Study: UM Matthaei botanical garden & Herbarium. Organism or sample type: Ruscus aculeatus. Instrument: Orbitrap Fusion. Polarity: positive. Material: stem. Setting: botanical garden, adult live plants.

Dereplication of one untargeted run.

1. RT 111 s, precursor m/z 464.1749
strong (>30%): 314.1230 [C14H20NO7+] 332.1333 [C14H22NO8+] 464.1755 [precursor]
medium (5-30%): 108.0813 [C7H10N+] 115.0392 [C5H7O3+] 136.0761 [C8H10NO+] 152.0708 [C8H10NO2+] 170.0811 [C8H12NO3+] 337.2190 337.2540
weak (<5%): 59.0116 75.0765 82.8716 85.0292 87.0449 [C4H7O2+] 220.2690 287.0746 337.3021 446.1663
Best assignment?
Ion formula probably C19H30NO12+.

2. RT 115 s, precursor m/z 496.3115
strong (>30%): 334.2579 [C17H36NO5+] 496.3104 [precursor]
medium (5-30%): 85.0288 [C4H5O2+] 137.0595 [C8H9O2+] 145.0493 [C6H9O4+] 298.2370 [C17H32NO3+] 316.2476 [C17H34NO4+] 478.3002 [C23H44NO9+]
weak (<5%): 86.0603 97.0286 102.0552 [C4H8NO2+] 127.0389 155.0699 [C8H11O3+] 262.2158 263.0915 280.2266 281.1009 376.2683 460.2894
Identity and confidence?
Ion formula C23H46NO10+; adduct and structure open.

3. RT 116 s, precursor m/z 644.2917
strong (>30%): 195.1013 [C11H15O3+] 211.0961 [C11H15O4+]
medium (5-30%): 163.0751 [C10H11O2+] 167.0699 [C9H11O3+] 193.0858 [C11H13O3+] 209.0806 [C11H13O4+]
weak (<5%): 161.0593 181.0856 [C10H13O3+] 195.0648 391.1743
Annotation?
Likely formula C30H42O14 ([M+NH4]+, ion C30H46NO14+).

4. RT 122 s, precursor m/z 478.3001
strong (>30%): 298.2370 [C17H32NO3+] 316.2474 [C17H34NO4+] 478.3001 [precursor]
medium (5-30%): 280.2262 [C17H30NO2+]
weak (<5%): 85.0289 [C4H5O2+] 127.0390 145.0493 149.0593 [C9H9O2+] 314.2362 358.2578 372.4192 442.2802 460.2892 [C23H42NO8+]
Annotation?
Ion formula probably C23H44NO9+.

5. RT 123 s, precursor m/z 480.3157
strong (>30%): 300.2526 [C17H34NO3+] 318.2631 [C17H36NO4+] 480.3152 [precursor]
medium (5-30%): 85.0288 [C4H5O2+] 97.0285 [C5H5O2+] 115.0391 [C5H7O3+] 133.0491 [C5H9O4+] 151.0751 [C9H11O2+] 282.2420 [C17H32NO2+]
weak (<5%): 69.0342 87.0444 127.0388 145.0496 169.0853 179.0702 193.0858 247.0962 360.2733 462.3028
Identity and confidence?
Likely formula C23H45NO9 ([M+H]+, ion C23H46NO9+).

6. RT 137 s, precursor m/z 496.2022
strong (>30%): 137.0595 [C8H9O2+]
medium (5-30%): 85.0288 [C4H5O2+] 127.0387 145.0493 [C6H9O4+] 155.0699 [C8H11O3+] 263.0904 [C14H15O5+]
weak (<5%): 97.0287 [C5H5O2+] 163.0595 [C6H11O5+] 179.0698 [C10H11O3+] 203.0693 221.0801 245.0805 251.0928 281.1015 317.1209 334.2573
Identity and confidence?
Likely formula C20H30O13 ([M+NH4]+, ion C20H34NO13+). Likely class: Organooxygen compounds.

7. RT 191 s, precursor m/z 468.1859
strong (>30%): 225.0906 [C15H13O2+] 253.0853 [C16H13O3+]
medium (5-30%): 91.0546 [C7H7+] 123.0442 [C7H7O2+] 149.0595 [C9H9O2+] 197.0962 [C14H13O+] 271.0959 [C16H15O4+]
weak (<5%): 85.0287 105.0337 107.0490 119.0491 131.0492 139.0392 241.0853 [C15H13O3+] 289.1070 333.6774 337.1721 337.2050 337.3227
Best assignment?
Likely formula C22H26O10 ([M+NH4]+, ion C22H30NO10+).

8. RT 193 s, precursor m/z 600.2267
strong (>30%): 123.0440 [C7H7O2+] 249.1112 [C14H17O4+]
medium (5-30%): 85.0288 [C4H5O2+] 107.0494 [C7H7O+] 145.0495 [C6H9O4+] 241.0865 [C15H13O3+] 259.0959 [C15H15O4+] 337.1441 337.1791 [C22H25O3+]
weak (<5%): 105.9613 127.0390 149.0593 [C9H9O2+] 153.1078 252.8533 272.7282 337.2377 416.7628 427.4504 544.7207
Best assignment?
Likely formula C27H34O14 ([M+NH4]+, ion C27H38NO14+).

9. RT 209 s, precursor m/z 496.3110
strong (>30%): 316.2477 [C17H34NO4+] 334.2580 [C17H36NO5+] 496.3106 [precursor]
medium (5-30%): 262.2157 [C17H28NO+] 280.2266 298.2372 [C17H32NO3+] 478.3011 [C23H44NO9+]
weak (<5%): 85.0289 [C4H5O2+] 102.0551 238.2165 [C15H28NO+] 244.2056 376.2673
What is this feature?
Likely formula C23H45NO10 ([M+H]+, ion C23H46NO10+).

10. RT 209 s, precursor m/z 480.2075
strong (>30%): 87.0444 [C4H7O2+] 97.0287 [C5H5O2+] 115.0390 [C5H7O3+] 133.0494 [C5H9O4+] 151.0751 [C9H11O2+] 193.0856 [C11H13O3+] 318.2632
medium (5-30%): 69.0341 [C4H5O+] 85.0288 [C4H5O2+] 127.0388 145.0494 [C6H9O4+] 150.0758 [C5H12NO4+] 165.0907 [C10H13O2+] 169.0857 [C9H13O3+] 179.0700 [C10H11O3+] 211.0963 [C11H15O4+] 219.1009 [C13H15O3+] 235.0963 [C13H15O4+] 247.0961 [C14H15O4+] 265.1066 277.1055 300.2526
weak (<5%): 181.0855 [C10H13O3+] 205.0848 217.0865 [C13H13O3+] 259.0764 282.2412 295.1201
What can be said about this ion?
Ion formula C20H34NO12+; adduct and structure open.

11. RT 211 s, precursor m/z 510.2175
strong (>30%): 181.0855 [C10H13O3+] 199.0961 [C10H15O4+]
medium (5-30%): 85.0289 [C4H5O2+] 87.0445 [C4H7O2+] 97.0287 [C5H5O2+] 115.0390 [C5H7O3+] 133.0495 [C5H9O4+] 209.0797 223.0964 [C12H15O4+] 265.1062 [C14H17O5+] 294.2057 [C17H28NO3+] 312.2162 [C17H30NO4+] 330.2267 [C17H32NO5+] 348.2378 [C17H34NO6+]
weak (<5%): 69.0340 [C4H5O+] 100.0395 145.0494 150.0756 [C5H12NO4+] 211.0968 [C11H15O4+] 276.1951 277.1067 [C15H17O5+] 295.1162 312.2509 330.2623 348.2750
Annotation?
Ion formula C21H36NO13+; adduct and structure open.

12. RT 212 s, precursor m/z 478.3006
strong (>30%): 316.2477 [C17H34NO4+] 478.3004 [precursor]
medium (5-30%): 154.0857 [C8H12NO2+] 298.2374 [C17H32NO3+] 460.2893 [C23H42NO8+]
weak (<5%): 81.0344 85.0288 [C4H5O2+] 102.0552 [C4H8NO2+] 127.0381 145.0496 [C6H9O4+] 163.0595 [C6H11O5+] 263.0905 272.7342 280.2267 [C17H30NO2+] 308.2463 316.2103 [C16H30NO5+] 337.1574 337.1917 391.2755 435.0031 455.4744
Identity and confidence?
Ion formula probably C23H44NO9+.

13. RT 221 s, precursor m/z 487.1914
strong (>30%): 191.0811 [C10H11N2O2+] 307.1281 [C15H19N2O5+] 325.1386 [C15H21N2O6+]
medium (5-30%): 81.0340 [C5H5O+]
weak (<5%): 99.0443 193.0491 441.1055
What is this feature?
Ion formula C21H31N2O11+; adduct and structure open.

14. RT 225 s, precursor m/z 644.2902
strong (>30%): 163.0750 [C10H11O2+] 195.1012 [C11H15O3+] 211.0961 [C11H15O4+]
medium (5-30%): 161.0593 [C10H9O2+] 167.0700 [C9H11O3+] 179.0701 [C10H11O3+] 181.0856 [C10H13O3+] 193.0856 [C11H13O3+] 195.0654 [C10H11O4+] 209.0805 [C11H13O4+] 391.1751 [C21H27O7+]
weak (<5%): 81.0339 85.0287 107.0493 [C7H7O+] 135.0802 [C9H11O+] 163.0384 [C9H7O3+] 177.0549 191.0698 197.1168 213.1119 223.0958 291.1214 644.2885 [precursor]
Annotation?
Likely formula C30H42O14 ([M+NH4]+, ion C30H46NO14+).

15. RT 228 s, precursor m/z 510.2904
strong (>30%): 294.2058 312.2163 [C17H30NO4+] 330.2268 [C17H32NO5+]
medium (5-30%): 276.1952 [C17H26NO2+] 348.2371 [C17H34NO6+]
weak (<5%): 81.0702 85.0288 96.0446 100.0396 145.0496 258.1841 277.2045 348.2750 474.2687
Annotation?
Ion formula C23H44NO11+; adduct and structure open. Likely class: Fatty Acyls.

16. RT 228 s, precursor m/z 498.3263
strong (>30%): 318.2632 [C17H36NO4+] 336.2736 [C17H38NO5+] 498.3262 [precursor]
medium (5-30%): 85.0288 [C4H5O2+] 282.2418 300.2528 [C17H34NO3+] 480.3158 [C23H46NO9+]
weak (<5%): 60.0451 127.0390 145.0495 264.2304 360.2735 378.2835 [C19H40NO6+] 444.2942 462.3040
What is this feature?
Ion formula C23H48NO10+; adduct and structure open.

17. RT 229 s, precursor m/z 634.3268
strong (>30%): 125.1324 [C9H17+] 143.1428 [C9H19O+] 161.1532 [C9H21O2+]
medium (5-30%): 57.0706 [C4H9+] 69.0705 [C5H9+] 83.0860 [C6H11+] 85.0288 [C4H5O2+] 87.0442 [C4H7O2+] 97.0287 [C5H5O2+] 115.0391 [C5H7O3+] 133.0493 [C5H9O4+] 145.0493 [C6H9O4+] 163.0594 [C6H11O5+]
weak (<5%): 55.9057 67.0542 85.0796 120.0461 127.0392 295.1026 [C11H19O9+] 323.2038 337.1111 481.3077 487.5288 627.1389
Which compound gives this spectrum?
Likely formula C26H48O16 ([M+NH4]+, ion C26H52NO16+).

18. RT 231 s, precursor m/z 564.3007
strong (>30%): 207.1375 [C13H19O2+]
medium (5-30%): 149.0957 [C10H13O+] 161.1321 [C12H17+] 163.1114 [C11H15O+] 189.1269 [C13H17O+] 225.1487 [C13H21O3+] 298.2359 316.2470 [C17H34NO4+] 564.3000 [precursor]
weak (<5%): 95.0860 113.0598 [C6H9O2+] 123.0805 [C8H11O+] 135.1169 165.1276 387.2013 520.3098 [C25H46NO10+]
What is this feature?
Likely formula C26H42O12 ([M+NH4]+, ion C26H46NO12+).

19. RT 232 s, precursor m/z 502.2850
strong (>30%): 69.0705 [C5H9+] 125.1324 [C9H17+] 143.1428 [C9H19O+]
medium (5-30%): 57.0706 [C4H9+] 83.0860 [C6H11+] 85.0288 [C4H5O2+] 127.0387 145.0493 [C6H9O4+] 161.1534 [C9H21O2+] 163.0597 [C6H11O5+]
weak (<5%): 67.0549 97.0286
What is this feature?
Likely formula C21H40O12 ([M+NH4]+, ion C21H44NO12+). Likely class: Fatty Acyls.

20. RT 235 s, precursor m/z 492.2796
strong (>30%): 294.2058 [C17H28NO3+] 312.2163 [C17H30NO4+] 330.2267 [C17H32NO5+]
medium (5-30%): 85.0287 [C4H5O2+] 145.0494 [C6H9O4+] 151.0750 [C9H11O2+] 276.1944
weak (<5%): 127.0389 128.0705 [C6H10NO2+] 492.2845 [precursor]
Annotation?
Ion formula C23H42NO10+; adduct and structure open.
